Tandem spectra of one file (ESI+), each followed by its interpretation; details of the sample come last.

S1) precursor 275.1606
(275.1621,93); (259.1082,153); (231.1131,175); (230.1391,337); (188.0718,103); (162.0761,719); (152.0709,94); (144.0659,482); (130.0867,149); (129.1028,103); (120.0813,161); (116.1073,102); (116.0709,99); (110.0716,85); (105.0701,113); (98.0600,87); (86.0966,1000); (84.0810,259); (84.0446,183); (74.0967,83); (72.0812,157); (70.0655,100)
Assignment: C12H23N2O5+; most likely C12H22N2O5 as [M+H]+. No structure assigned. Class: Carboxylic acids and derivatives. It comes off at 88 s.
Chance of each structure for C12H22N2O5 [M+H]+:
- 2-[[(2S)-2-amino-4-methylpentanoyl]amino]hexanedioic acid, CC(C)CC(N)C(=O)NC(CCCC(=O)O)C(=O)O (in silico) (14%)
- 2-[[(2S)-2-amino-3-methylpentanoyl]amino]hexanedioic acid, CCC(C)C(N)C(=O)NC(CCCC(=O)O)C(=O)O (in silico) (4%)
- none of these (82%)
Peak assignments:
- 275.1621 = C12H23N2O5+ (precursor)
- 230.1391 = C11H20NO4+ loss of CH3NO
- 162.0761 = C6H12NO4+
- 144.0659 = C6H10NO3+
- 130.0867 = C6H12NO2+
- 129.1028 = C6H13N2O+
- 120.0813 = C8H10N+
- 116.1073 = C6H14NO+
- 116.0709 = C5H10NO2+
- 105.0701 = C8H9+
- 98.0600 = C5H8NO+
- 86.0966 = C5H12N+
- 84.0810 = C5H10N+
- 84.0446 = C4H6NO+
- 74.0967 = C4H12N+
- 72.0812 = C4H10N+
- 70.0655 = C4H8N+

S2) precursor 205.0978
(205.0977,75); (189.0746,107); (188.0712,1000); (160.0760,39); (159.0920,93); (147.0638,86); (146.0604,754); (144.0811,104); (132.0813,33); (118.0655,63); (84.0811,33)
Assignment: C11H12N2O2, [M+H]+: Tryptophan or an isomer (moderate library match). c1[nH]c2ccccc2c1CC(N)C(=O)O Ambiguous: O=C(O)CNCc1c[nH]c2ccccc12 fits too. Class: Indoles and derivatives. It comes off at 79 s.
Peak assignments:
- 205.0977 = C11H13N2O2+ (precursor)
- 188.0712 = C11H10NO2+ loss of NH3
- 160.0760 = C10H10NO+ loss of CH3NO
- 159.0920 = C10H11N2+ loss of CH2O2
- 146.0604 = C9H8NO+ loss of C2H5NO
- 144.0811 = C10H10N+ loss of CH3NO2
- 132.0813 = C9H10N+ loss of C2H3NO2
- 118.0655 = C8H8N+ loss of C3H5NO2

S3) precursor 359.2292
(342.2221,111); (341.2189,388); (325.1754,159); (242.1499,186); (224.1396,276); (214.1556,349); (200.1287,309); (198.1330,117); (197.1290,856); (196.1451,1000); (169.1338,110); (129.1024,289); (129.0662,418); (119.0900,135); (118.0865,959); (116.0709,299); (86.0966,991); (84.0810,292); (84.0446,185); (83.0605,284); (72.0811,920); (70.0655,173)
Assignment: C16H31N4O5+; most likely C16H30N4O5 as [M+H]+. No structure assigned. It comes off at 99 s.
Chance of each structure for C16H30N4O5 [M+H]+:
- Gln-Leu-Val, CC(C)CC(NC(=O)C(N)CCC(N)=O)C(=O)NC(C(=O)O)C(C)C (12%)
- Gln-Ile-Val, CCC(C)C(NC(=O)C(N)CCC(N)=O)C(=O)NC(C(=O)O)C(C)C (8%)
- none of these (80%)
Peak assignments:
- 341.2189 = C16H29N4O4+ loss of H2O
- 242.1499 = C11H20N3O3+
- 224.1396 = C11H18N3O2+
- 214.1556 = C10H20N3O2+
- 200.1287 = C10H18NO3+
- 197.1290 = C10H17N2O2+
- 196.1451 = C10H18N3O+
- 169.1338 = C9H17N2O+
- 129.1024 = C6H13N2O+
- 129.0662 = C5H9N2O2+
- 118.0865 = C5H12NO2+
- 116.0709 = C5H10NO2+
- 86.0966 = C5H12N+
- 84.0810 = C5H10N+
- 84.0446 = C4H6NO+
- 83.0605 = C4H7N2+
- 72.0811 = C4H10N+
- 70.0655 = C4H8N+

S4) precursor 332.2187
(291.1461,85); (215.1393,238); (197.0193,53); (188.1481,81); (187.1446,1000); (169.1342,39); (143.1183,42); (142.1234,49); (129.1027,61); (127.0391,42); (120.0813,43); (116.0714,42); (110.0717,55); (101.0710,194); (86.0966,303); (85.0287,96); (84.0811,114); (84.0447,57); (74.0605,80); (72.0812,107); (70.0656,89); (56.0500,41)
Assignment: C15H30N3O5+; most likely C15H29N3O5 as [M+H]+. No structure assigned. Class: Carboxylic acids and derivatives. It comes off at 106 s.
Chance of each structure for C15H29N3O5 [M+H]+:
- Thr-Leu-Val, CC(C)CC(NC(=O)C(N)C(C)O)C(=O)NC(C(=O)O)C(C)C (16%)
- Thr-Ile-Val, CCC(C)C(NC(=O)C(N)C(C)O)C(=O)NC(C(=O)O)C(C)C (11%)
- none of these (73%)
Peak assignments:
- 215.1393 = C10H19N2O3+
- 187.1446 = C9H19N2O2+
- 143.1183 = C7H15N2O+
- 142.1234 = C8H16NO+
- 129.1027 = C6H13N2O+
- 127.0391 = C6H7O3+
- 120.0813 = C8H10N+
- 116.0714 = C5H10NO2+
- 110.0717 = C5H8N3+
- 101.0710 = C4H9N2O+
- 86.0966 = C5H12N+
- 85.0287 = C4H5O2+
- 84.0811 = C5H10N+
- 84.0447 = C4H6NO+
- 74.0605 = C3H8NO+
- 72.0812 = C4H10N+
- 70.0656 = C4H8N+
- 56.0500 = C3H6N+

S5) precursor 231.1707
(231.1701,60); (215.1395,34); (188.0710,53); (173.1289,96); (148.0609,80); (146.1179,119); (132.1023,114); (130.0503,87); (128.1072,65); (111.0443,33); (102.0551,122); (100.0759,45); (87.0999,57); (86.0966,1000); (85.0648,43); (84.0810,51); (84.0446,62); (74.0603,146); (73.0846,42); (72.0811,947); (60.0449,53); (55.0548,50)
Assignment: C11H23N2O3+; most likely C11H22N2O3 as [M+H]+. No structure assigned. Class: Carboxylic acids and derivatives. It comes off at 101 s.
Peak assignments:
- 231.1701 = C11H23N2O3+ (precursor)
- 173.1289 = C8H17N2O2+ loss of C3H6O
- 146.1179 = C7H16NO2+ loss of C4H7NO
- 132.1023 = C6H14NO2+ loss of C5H9NO
- 130.0503 = C5H8NO3+
- 128.1072 = C7H14NO+
- 102.0551 = C4H8NO2+
- 100.0759 = C5H10NO+
- 86.0966 = C5H12N+
- 85.0648 = C5H9O+
- 84.0810 = C5H10N+
- 84.0446 = C4H6NO+
- 74.0603 = C3H8NO+
- 72.0811 = C4H10N+
- 60.0449 = C2H6NO+
- 55.0548 = C4H7+

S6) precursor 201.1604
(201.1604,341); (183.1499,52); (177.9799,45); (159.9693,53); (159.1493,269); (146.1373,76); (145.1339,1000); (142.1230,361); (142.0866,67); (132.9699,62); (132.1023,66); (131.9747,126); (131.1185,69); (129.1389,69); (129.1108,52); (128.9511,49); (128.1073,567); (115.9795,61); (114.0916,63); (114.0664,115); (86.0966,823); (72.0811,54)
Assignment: [M+H]+ of C10H20N2O2; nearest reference C(CCCNC(C)=O)CNC(=O)CC, or a close isomer. It comes off at 92 s.
Peak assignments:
- 201.1604 = C10H21N2O2+ (precursor)
- 183.1499 = C10H19N2O+ loss of H2O
- 159.1493 = C8H19N2O+ loss of C2H2O
- 145.1339 = C7H17N2O+ loss of C3H4O
- 142.1230 = C8H16NO+ loss of C2H5NO
- 131.1185 = C6H15N2O+ loss of C4H6O
- 128.1073 = C7H14NO+ loss of C3H7NO
- 114.0916 = C6H12NO+ loss of C4H9NO
- 86.0966 = C5H12N+
- 72.0811 = C4H10N+

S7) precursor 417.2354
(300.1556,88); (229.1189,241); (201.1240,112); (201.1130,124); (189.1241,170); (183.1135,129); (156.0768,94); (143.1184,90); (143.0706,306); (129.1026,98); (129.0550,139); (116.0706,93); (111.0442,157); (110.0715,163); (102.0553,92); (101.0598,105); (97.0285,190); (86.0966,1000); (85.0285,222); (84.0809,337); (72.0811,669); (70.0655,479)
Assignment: C18H33N4O7+; most likely C18H32N4O7 as [M+H]+. No structure assigned. It comes off at 121 s.
Peak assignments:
- 300.1556 = C13H22N3O5+
- 229.1189 = C10H17N2O4+
- 201.1240 = C9H17N2O3+
- 189.1241 = C8H17N2O3+
- 183.1135 = C9H15N2O2+
- 156.0768 = C6H10N3O2+
- 143.1184 = C7H15N2O+
- 143.0706 = C7H11O3+
- 129.1026 = C6H13N2O+
- 129.0550 = C6H9O3+
- 116.0706 = C5H10NO2+
- 111.0442 = C6H7O2+
- 110.0715 = C5H8N3+
- 102.0553 = C4H8NO2+
- 101.0598 = C5H9O2+
- 97.0285 = C5H5O2+
- 86.0966 = C5H12N+
- 85.0285 = C4H5O2+
- 84.0809 = C5H10N+
- 72.0811 = C4H10N+
- 70.0655 = C4H8N+

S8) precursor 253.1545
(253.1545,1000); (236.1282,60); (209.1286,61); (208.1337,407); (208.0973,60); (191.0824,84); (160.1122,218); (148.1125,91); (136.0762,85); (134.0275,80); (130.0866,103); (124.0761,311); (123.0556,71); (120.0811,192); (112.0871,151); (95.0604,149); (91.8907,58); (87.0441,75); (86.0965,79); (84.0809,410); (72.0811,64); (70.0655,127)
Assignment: C13H21N2O3+ fits the precursor and fragments; [M+H]+ of C13H20N2O3. Structure not assigned. It comes off at 74 s.
Peak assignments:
- 253.1545 = C13H21N2O3+ (precursor)
- 236.1282 = C13H18NO3+ loss of NH3
- 209.1286 = C11H17N2O2+ loss of C2H4O
- 208.1337 = C12H18NO2+ loss of CH3NO
- 208.0973 = C11H14NO3+ loss of C2H7N
- 191.0824 = C10H11N2O2+ loss of C3H10O
- 160.1122 = C11H14N+ loss of C2H7NO3
- 148.1125 = C10H14N+
- 136.0762 = C8H10NO+
- 130.0866 = C6H12NO2+
- 124.0761 = C7H10NO+
- 123.0556 = C6H7N2O+
- 120.0811 = C8H10N+
- 95.0604 = C5H7N2+
- 87.0441 = C4H7O2+
- 86.0965 = C5H12N+
- 84.0809 = C5H10N+
- 72.0811 = C4H10N+
- 70.0655 = C4H8N+

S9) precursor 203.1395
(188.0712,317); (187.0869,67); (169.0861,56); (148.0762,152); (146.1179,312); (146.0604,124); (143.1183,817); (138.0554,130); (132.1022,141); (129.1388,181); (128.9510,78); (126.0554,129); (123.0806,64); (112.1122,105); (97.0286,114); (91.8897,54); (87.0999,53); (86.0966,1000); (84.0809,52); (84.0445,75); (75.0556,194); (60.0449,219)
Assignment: C9H19N2O3+; most likely C9H18N2O3 as [M+H]+. No structure assigned. Class: Carboxylic acids and derivatives. It comes off at 103 s.
Chance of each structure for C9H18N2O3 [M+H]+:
- methyl (2S)-2-[(2-aminoacetyl)amino]-4-methylpentanoate, COC(=O)C(CC(C)C)NC(=O)CN (13%)
- methyl (2S,3S)-2-[(2-aminoacetyl)amino]-3-methylpentanoate, CCC(C)C(NC(=O)CN)C(=O)OC (6%)
- none of these (81%)
Peak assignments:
- 146.1179 = C7H16NO2+ loss of C2H3NO
- 143.1183 = C7H15N2O+ loss of C2H4O2
- 132.1022 = C6H14NO2+ loss of C3H5NO
- 129.1388 = C7H17N2+ loss of C2H2O3
- 126.0554 = C6H8NO2+ loss of C3H11NO
- 123.0806 = C8H11O+ loss of CH8N2O2
- 112.1122 = C7H14N+ loss of C2H5NO3
- 97.0286 = C5H5O2+
- 86.0966 = C5H12N+
- 84.0809 = C5H10N+
- 84.0445 = C4H6NO+
- 75.0556 = C2H7N2O+
- 60.0449 = C2H6NO+

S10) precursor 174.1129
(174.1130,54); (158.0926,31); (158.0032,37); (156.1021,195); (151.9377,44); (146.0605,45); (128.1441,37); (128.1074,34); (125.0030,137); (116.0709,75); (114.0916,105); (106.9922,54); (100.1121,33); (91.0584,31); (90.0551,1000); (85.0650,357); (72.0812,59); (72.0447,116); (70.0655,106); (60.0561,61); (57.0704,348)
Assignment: C8H16NO3+; most likely C8H15NO3 as [M+H]+. No structure assigned. Class: Carboxylic acids and derivatives. It comes off at 89 s.
Chance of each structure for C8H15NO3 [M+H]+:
- isovalerylalanine, CC(C)CC(=O)NC(C)C(=O)O (12%)
- 2-(pentanoylamino)propanoic acid, CCCCC(=O)NC(C)C(=O)O (in silico) (3%)
- none of these (85%)
Peak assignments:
- 174.1130 = C8H16NO3+ (precursor)
- 156.1021 = C8H14NO2+ loss of H2O
- 116.0709 = C5H10NO2+ loss of C3H6O
- 114.0916 = C6H12NO+ loss of C2H4O2
- 90.0551 = C3H8NO2+ loss of C5H8O
- 85.0650 = C5H9O+ loss of C3H7NO2
- 72.0812 = C4H10N+
- 72.0447 = C3H6NO+
- 70.0655 = C4H8N+
- 57.0704 = C4H9+

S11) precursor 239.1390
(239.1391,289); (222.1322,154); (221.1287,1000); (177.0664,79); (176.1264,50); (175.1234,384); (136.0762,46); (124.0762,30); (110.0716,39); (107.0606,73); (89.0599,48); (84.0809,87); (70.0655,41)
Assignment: C12H19N2O3+; most likely C12H18N2O3 as [M+H]+. No structure assigned. It comes off at 129 s.
Peak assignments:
- 239.1391 = C12H19N2O3+ (precursor)
- 221.1287 = C12H17N2O2+ loss of H2O
- 177.0664 = C9H9N2O2+ loss of C3H10O
- 175.1234 = C11H15N2+ loss of CH2O2 + H2O
- 136.0762 = C8H10NO+
- 107.0606 = C6H7N2+
- 84.0809 = C5H10N+
- 70.0655 = C4H8N+

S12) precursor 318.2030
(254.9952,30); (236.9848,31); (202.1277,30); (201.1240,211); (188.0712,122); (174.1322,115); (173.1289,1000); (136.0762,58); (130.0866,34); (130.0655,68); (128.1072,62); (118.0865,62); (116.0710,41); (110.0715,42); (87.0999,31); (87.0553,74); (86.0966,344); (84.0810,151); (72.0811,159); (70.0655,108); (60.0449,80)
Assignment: C14H28N3O5+; most likely C14H27N3O5 as [M+H]+. No structure assigned. Class: Carboxylic acids and derivatives. It comes off at 114 s.
Chance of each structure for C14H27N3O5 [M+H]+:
- Ser-Ile-Val, CCC(C)C(NC(=O)C(N)CO)C(=O)NC(C(=O)O)C(C)C (35%)
- Ser-Leu-Val, CC(C)CC(NC(=O)C(N)CO)C(=O)NC(C(=O)O)C(C)C (11%)
- none of these (54%)
Peak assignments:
- 201.1240 = C9H17N2O3+
- 173.1289 = C8H17N2O2+
- 136.0762 = C8H10NO+
- 130.0655 = C9H8N+
- 128.1072 = C7H14NO+
- 118.0865 = C5H12NO2+
- 116.0710 = C5H10NO2+
- 110.0715 = C5H8N3+
- 87.0553 = C3H7N2O+
- 86.0966 = C5H12N+
- 84.0810 = C5H10N+
- 72.0811 = C4H10N+
- 70.0655 = C4H8N+
- 60.0449 = C2H6NO+

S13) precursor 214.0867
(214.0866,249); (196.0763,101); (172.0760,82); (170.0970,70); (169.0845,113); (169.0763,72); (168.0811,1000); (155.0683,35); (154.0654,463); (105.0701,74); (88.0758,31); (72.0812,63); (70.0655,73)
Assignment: Composition C13H12NO2+; not identified further. It comes off at 124 s.
Peak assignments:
- 214.0866 = C13H12NO2+ (precursor)
- 196.0763 = C13H10NO+ loss of H2O
- 172.0760 = C11H10NO+ loss of C2H2O
- 170.0970 = C12H12N+ loss of CO2
- 168.0811 = C12H10N+ loss of CH2O2
- 154.0654 = C11H8N+ loss of C2H4O2
- 105.0701 = C8H9+

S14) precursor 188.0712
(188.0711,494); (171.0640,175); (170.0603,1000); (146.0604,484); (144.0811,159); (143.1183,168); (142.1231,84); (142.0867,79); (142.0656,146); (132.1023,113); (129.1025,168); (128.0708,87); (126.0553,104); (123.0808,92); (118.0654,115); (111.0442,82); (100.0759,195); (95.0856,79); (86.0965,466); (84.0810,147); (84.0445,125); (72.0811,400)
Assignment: Composition C11H10NO2+; not identified further. It comes off at 109 s.
Peak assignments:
- 188.0711 = C11H10NO2+ (precursor)
- 170.0603 = C11H8NO+ loss of H2O
- 146.0604 = C9H8NO+ loss of C2H2O
- 144.0811 = C10H10N+ loss of CO2
- 142.0656 = C10H8N+ loss of CH2O2
- 118.0654 = C8H8N+ loss of C3H2O2
- 111.0442 = C6H7O2+ loss of C5H3N
- 84.0445 = C4H6NO+

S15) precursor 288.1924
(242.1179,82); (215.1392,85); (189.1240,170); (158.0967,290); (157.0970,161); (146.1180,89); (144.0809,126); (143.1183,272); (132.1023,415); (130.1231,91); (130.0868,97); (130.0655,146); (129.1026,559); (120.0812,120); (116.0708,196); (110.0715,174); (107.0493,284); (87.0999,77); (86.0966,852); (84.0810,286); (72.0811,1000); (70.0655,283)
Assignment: C13H26N3O4+; most likely C13H25N3O4 as [M+H]+. No structure assigned. It comes off at 136 s.
Chance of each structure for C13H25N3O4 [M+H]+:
- Gly-Ile-Val, CCC(C)C(NC(=O)CN)C(=O)NC(C(=O)O)C(C)C (7%)
- Gly-Val-Ile, CCC(C)C(NC(=O)C(NC(=O)CN)C(C)C)C(=O)O (6%)
- none of these (87%)
Peak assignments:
- 215.1392 = C10H19N2O3+ loss of C3H7NO
- 189.1240 = C8H17N2O3+ loss of C5H9NO
- 158.0967 = C11H12N+
- 157.0970 = C7H13N2O2+
- 146.1180 = C7H16NO2+
- 144.0809 = C10H10N+
- 143.1183 = C7H15N2O+
- 132.1023 = C6H14NO2+
- 130.1231 = C7H16NO+
- 130.0868 = C6H12NO2+
- 130.0655 = C9H8N+
- 129.1026 = C6H13N2O+
- 120.0812 = C8H10N+
- 116.0708 = C5H10NO2+
- 110.0715 = C5H8N3+
- 107.0493 = C7H7O+
- 86.0966 = C5H12N+
- 84.0810 = C5H10N+
- 72.0811 = C4H10N+
- 70.0655 = C4H8N+

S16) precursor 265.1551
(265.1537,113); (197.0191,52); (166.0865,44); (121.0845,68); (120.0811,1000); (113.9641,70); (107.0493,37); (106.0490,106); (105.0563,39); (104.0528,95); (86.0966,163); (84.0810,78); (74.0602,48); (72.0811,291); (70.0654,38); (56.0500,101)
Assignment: Composition C14H21N2O3+; not identified further. Class: Carboxylic acids and derivatives. It comes off at 107 s.
Peak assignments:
- 265.1537 = C14H21N2O3+ (precursor)
- 166.0865 = C9H12NO2+ loss of C5H9NO
- 120.0811 = C8H10N+
- 86.0966 = C5H12N+
- 84.0810 = C5H10N+
- 74.0602 = C3H8NO+
- 72.0811 = C4H10N+
- 56.0500 = C3H6N+

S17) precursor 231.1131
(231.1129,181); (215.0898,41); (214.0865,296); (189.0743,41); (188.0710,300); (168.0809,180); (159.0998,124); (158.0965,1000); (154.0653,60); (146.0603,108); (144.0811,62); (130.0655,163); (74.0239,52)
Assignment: [M+H]+, C13H14N2O2, CC1NC(C(=O)O)Cc2c1[nH]c1ccccc21, Tetrahydroharman-3-carboxylic acid [level 2]. Compound class: Harmala alkaloids. It comes off at 124 s.
Peak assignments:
- 231.1129 = C13H15N2O2+ (precursor)
- 214.0865 = C13H12NO2+ loss of NH3
- 188.0710 = C11H10NO2+ loss of C2H5N
- 168.0809 = C12H10N+ loss of CH5NO2
- 158.0965 = C11H12N+ loss of C2H3NO2
- 154.0653 = C11H8N+ loss of C2H7NO2
- 146.0603 = C9H8NO+ loss of C4H7NO
- 144.0811 = C10H10N+ loss of C3H5NO2
- 130.0655 = C9H8N+ indolylmethyl (quinolinium)
- 74.0239 = C2H4NO2+

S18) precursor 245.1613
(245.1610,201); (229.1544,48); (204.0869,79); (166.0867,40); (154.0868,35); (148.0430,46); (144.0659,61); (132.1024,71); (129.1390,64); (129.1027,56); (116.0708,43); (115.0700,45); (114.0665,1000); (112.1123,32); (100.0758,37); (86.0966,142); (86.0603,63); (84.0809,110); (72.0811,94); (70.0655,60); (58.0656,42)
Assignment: C10H21N4O3+; most likely C10H20N4O3 as [M+H]+. No structure assigned. Class: Carboxylic acids and derivatives. It comes off at 72 s.
Peak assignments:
- 245.1610 = C10H21N4O3+ (precursor)
- 144.0659 = C6H10NO3+
- 132.1024 = C6H14NO2+
- 129.1390 = C7H17N2+
- 129.1027 = C6H13N2O+
- 114.0665 = C4H8N3O+
- 86.0966 = C5H12N+
- 86.0603 = C4H8NO+
- 84.0809 = C5H10N+
- 72.0811 = C4H10N+
- 70.0655 = C4H8N+
- 58.0656 = C3H8N+

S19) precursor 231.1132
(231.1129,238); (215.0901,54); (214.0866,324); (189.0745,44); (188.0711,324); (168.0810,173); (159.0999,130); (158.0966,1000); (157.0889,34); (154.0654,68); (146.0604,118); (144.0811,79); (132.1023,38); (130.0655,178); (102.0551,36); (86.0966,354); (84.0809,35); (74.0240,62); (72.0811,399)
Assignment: Level 3: C13H14N2O2 | [M+H]+ | Tetrahydroharman-3-carboxylic acid or isomer | CC1NC(C(=O)O)Cc2c1[nH]c1ccccc21. Compound class: Alkaloids and derivatives / Harmala alkaloids. It comes off at 134 s.
Peak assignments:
- 231.1129 = C13H15N2O2+ (precursor)
- 214.0866 = C13H12NO2+ loss of NH3
- 188.0711 = C11H10NO2+ loss of C2H5N
- 168.0810 = C12H10N+ loss of CH5NO2
- 158.0966 = C11H12N+ loss of C2H3NO2
- 154.0654 = C11H8N+ loss of C2H7NO2
- 146.0604 = C9H8NO+ loss of C4H7NO
- 144.0811 = C10H10N+ loss of C3H5NO2
- 130.0655 = C9H8N+
- 102.0551 = C4H8NO2+
- 74.0240 = C2H4NO2+

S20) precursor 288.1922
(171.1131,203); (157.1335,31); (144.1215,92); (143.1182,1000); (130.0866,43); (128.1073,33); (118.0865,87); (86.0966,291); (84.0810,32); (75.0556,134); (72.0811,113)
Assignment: C13H26N3O4+; most likely C13H25N3O4 as [M+H]+. No structure assigned. It comes off at 110 s.
Chance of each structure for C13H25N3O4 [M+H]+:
- Gly-Ile-Val, CCC(C)C(NC(=O)CN)C(=O)NC(C(=O)O)C(C)C (23%)
- Gly-Leu-Val, CC(C)CC(NC(=O)CN)C(=O)NC(C(=O)O)C(C)C (7%)
- none of these (70%)
Peak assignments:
- 171.1131 = C8H15N2O2+
- 143.1182 = C7H15N2O+
- 130.0866 = C6H12NO2+
- 118.0865 = C5H12NO2+
- 86.0966 = C5H12N+
- 75.0556 = C2H7N2O+
- 72.0811 = C4H10N+

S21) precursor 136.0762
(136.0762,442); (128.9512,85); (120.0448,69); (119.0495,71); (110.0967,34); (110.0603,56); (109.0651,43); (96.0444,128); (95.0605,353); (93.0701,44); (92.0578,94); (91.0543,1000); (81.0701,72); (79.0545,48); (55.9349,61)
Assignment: Composition C8H10NO+; not identified further. It comes off at 86 s.
Peak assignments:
- 136.0762 = C8H10NO+ (precursor)
- 120.0448 = C7H6NO+ loss of CH4
- 119.0495 = C8H7O+ loss of NH3
- 110.0603 = C6H8NO+ loss of C2H2
- 109.0651 = C7H9O+ loss of HCN
- 96.0444 = C5H6NO+ loss of C3H4
- 93.0701 = C7H9+ loss of HNCO
- 91.0543 = C7H7+ loss of CH3NO
- 81.0701 = C6H9+ loss of C2HNO
- 79.0545 = C6H7+ loss of C2H3NO

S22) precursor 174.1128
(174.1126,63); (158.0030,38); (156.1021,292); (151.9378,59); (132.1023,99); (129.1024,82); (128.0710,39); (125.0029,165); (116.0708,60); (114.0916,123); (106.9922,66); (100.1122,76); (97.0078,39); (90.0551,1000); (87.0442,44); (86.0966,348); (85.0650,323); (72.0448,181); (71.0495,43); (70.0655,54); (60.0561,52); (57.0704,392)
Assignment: C8H16NO3+; most likely C8H15NO3 as [M+H]+. No structure assigned. Class: Carboxylic acids and derivatives. It comes off at 108 s.
Peak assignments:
- 174.1126 = C8H16NO3+ (precursor)
- 156.1021 = C8H14NO2+ loss of H2O
- 132.1023 = C6H14NO2+ loss of C2H2O
- 116.0708 = C5H10NO2+ loss of C3H6O
- 114.0916 = C6H12NO+ loss of C2H4O2
- 100.1122 = C6H14N+ loss of C2H2O3
- 90.0551 = C3H8NO2+ loss of C5H8O
- 87.0442 = C4H7O2+ loss of C4H9NO
- 86.0966 = C5H12N+ loss of C3H4O3
- 85.0650 = C5H9O+ loss of C3H7NO2
- 72.0448 = C3H6NO+
- 71.0495 = C4H7O+
- 70.0655 = C4H8N+
- 57.0704 = C4H9+

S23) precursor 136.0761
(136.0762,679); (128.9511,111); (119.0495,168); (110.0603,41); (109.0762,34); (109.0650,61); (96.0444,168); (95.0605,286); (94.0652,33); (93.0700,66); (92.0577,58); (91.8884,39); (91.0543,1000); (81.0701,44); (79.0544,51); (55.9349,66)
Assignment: Composition C8H10NO+; not identified further. It comes off at 119 s.
Peak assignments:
- 136.0762 = C8H10NO+ (precursor)
- 119.0495 = C8H7O+ loss of NH3
- 110.0603 = C6H8NO+ loss of C2H2
- 109.0650 = C7H9O+ loss of HCN
- 96.0444 = C5H6NO+ loss of C3H4
- 93.0700 = C7H9+ loss of HNCO
- 91.0543 = C7H7+ loss of CH3NO
- 81.0701 = C6H9+ loss of C2HNO
- 79.0544 = C6H7+ loss of C2H3NO

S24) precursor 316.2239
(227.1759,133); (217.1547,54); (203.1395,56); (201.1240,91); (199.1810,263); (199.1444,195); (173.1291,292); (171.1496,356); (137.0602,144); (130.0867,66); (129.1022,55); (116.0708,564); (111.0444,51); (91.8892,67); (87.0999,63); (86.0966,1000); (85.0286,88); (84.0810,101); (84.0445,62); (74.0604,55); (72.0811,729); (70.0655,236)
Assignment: C15H30N3O4+; most likely C15H29N3O4 as [M+H]+. No structure assigned. It comes off at 103 s.
Peak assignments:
- 227.1759 = C12H23N2O2+ loss of C3H7NO2
- 217.1547 = C10H21N2O3+ loss of C5H9NO
- 203.1395 = C9H19N2O3+
- 201.1240 = C9H17N2O3+
- 199.1810 = C11H23N2O+
- 199.1444 = C10H19N2O2+
- 173.1291 = C8H17N2O2+
- 171.1496 = C9H19N2O+
- 137.0602 = C8H9O2+
- 130.0867 = C6H12NO2+
- 129.1022 = C6H13N2O+
- 116.0708 = C5H10NO2+
- 111.0444 = C6H7O2+
- 86.0966 = C5H12N+
- 85.0286 = C4H5O2+
- 84.0810 = C5H10N+
- 84.0445 = C4H6NO+
- 74.0604 = C3H8NO+
- 72.0811 = C4H10N+
- 70.0655 = C4H8N+

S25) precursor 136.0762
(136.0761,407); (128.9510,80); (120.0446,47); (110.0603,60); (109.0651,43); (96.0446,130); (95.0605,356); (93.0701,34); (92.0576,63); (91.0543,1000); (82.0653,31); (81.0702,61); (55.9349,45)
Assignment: Composition C8H10NO+; not identified further. It comes off at 108 s.
Peak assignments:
- 136.0761 = C8H10NO+ (precursor)
- 120.0446 = C7H6NO+ loss of CH4
- 110.0603 = C6H8NO+ loss of C2H2
- 109.0651 = C7H9O+ loss of HCN
- 96.0446 = C5H6NO+ loss of C3H4
- 91.0543 = C7H7+ loss of CH3NO
- 81.0702 = C6H9+ loss of C2HNO

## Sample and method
Source: Homo sapiens
Instrument: Q Exactive
Preparation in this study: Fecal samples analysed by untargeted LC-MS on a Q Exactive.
Clinical group: inflammatory bowel disease
Material: feces
Title: IBD Stool Samples Metabolomics
Repository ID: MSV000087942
